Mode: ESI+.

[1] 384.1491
57.034,6[C3H5O+] 69.034,7[C4H5O+] 73.029,12[C3H5O2+] 85.029,14[C4H5O2+] 97.028,55[C5H5O2+] 98.032,3 114.092,3 115.039,27[C5H7O3+] 127.039,8[C6H7O3+] 140.068,14 157.050,100[C7H9O4+] 158.053,7 217.071,24[C9H13O6+] 225.110,6 227.125,10
-> Likely formula C14H22O11 ([M+NH4]+, ion C14H26NO11+). Class: Organooxygen compounds. RT 58 s.

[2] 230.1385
71.049,35[C4H7O+] 81.070,37[C6H9+] 83.049,34[C5H7O+] 93.070,67[C7H9+] 95.049,54[C6H7O+] 95.086,44[C7H11+] 97.065,60[C6H9O+] 99.044,60[C5H7O2+] 107.085,54[C8H11+] 109.065,59[C7H9O+] 111.044,28[C6H7O2+] 111.081,84[C7H11O+] 123.080,56 125.060,59[C7H9O2+] 125.096,32 133.101,100 135.081,41 139.039,28 139.075,42[C8H11O2+] 149.096,41[C10H13O+] 151.076,38[C9H11O2+] 153.055,32[C8H9O3+] 153.091,37[C9H13O2+] 167.071,38[C9H11O3+] 169.086,29[C9H13O3+] 175.111,53 193.123,66 195.102,49[C11H15O3+]
-> Composition C11H20NO4+; not identified further. RT 60 s.

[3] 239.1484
59.050,6[C3H7O+] 84.960,6 87.044,5[C4H7O2+] 89.060,100[C4H9O2+] 95.049,8[C6H7O+] 95.086,4[C7H11+] 97.065,4[C6H9O+] 99.044,6[C5H7O2+] 99.081,4[C6H11O+] 105.033,13[C7H5O+] 109.065,5[C7H9O+] 111.080,7[C7H11O+] 133.065,4 133.086,41 151.075,5[C9H11O2+] 151.097,4[C6H15O4+] 163.076,17 175.075,5 177.112,5[C8H17O4+] 179.070,12 181.049,4 193.086,9 195.122,4[C8H19O5+] 203.070,4 216.054,11 221.081,14 221.118,5 239.149,6[C10H23O6+ (precursor)]
-> Composition C10H23O6+; not identified further. Possibly formed in the source. RT 60 s.

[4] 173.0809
56.965,7 67.055,13[C5H7+] 69.070,11[C5H9+] 71.049,22[C4H7O+] 79.054,10[C6H7+] 81.070,26[C6H9+] 85.065,19[C5H9O+] 86.060,7 87.044,14[C4H7O2+] 93.070,28[C7H9+] 95.049,13[C6H7O+] 95.086,16[C7H11+] 97.065,100[C6H9O+] 99.044,27[C5H7O2+] 109.065,31[C7H9O+] 109.101,9 111.045,6[C6H7O2+] 111.081,30[C7H11O+] 113.060,44[C6H9O2+] 127.075,35[C7H11O2+] 130.966,7 137.060,25[C8H9O2+] 139.075,61 148.977,14 155.070,12[C8H11O3+] 155.107,28 157.086,36 173.081,7[C8H13O4+ (precursor)]
-> Composition C8H13O4+; not identified further. RT 63 s.

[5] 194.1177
56.965,5 58.066,17 59.050,5[C3H7O+] 79.054,7[C6H7+] 89.060,9 91.054,5[C7H7+] 93.070,10[C7H9+] 95.049,8[C6H7O+] 95.085,5[C7H11+] 99.044,5[C5H7O2+] 105.070,9[C8H9+] 107.049,14[C7H7O+] 107.086,16[C8H11+] 109.065,8[C7H9O+] 119.085,5[C9H11+] 121.065,10[C8H9O+] 123.080,6 125.060,6[C7H9O2+] 131.086,8[C10H11+] 133.101,12 135.044,59[C8H7O2+] 135.080,24 138.066,7 149.060,10[C9H9O2+] 149.096,18[C10H13O+] 153.091,5[C9H13O2+] 177.091,10[C11H13O2+] 194.118,100[C11H16NO2+ (precursor)]
-> Composition C11H16NO2+; not identified further. RT 64 s.

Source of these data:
Source: Homo sapiens
Instrument: Q Exactive
Sample: method: C18 reverse phase, positive ESI, Q Exactive; material: oral cavity swab; extract: ethanol-water (9:1); time: day 4
Repository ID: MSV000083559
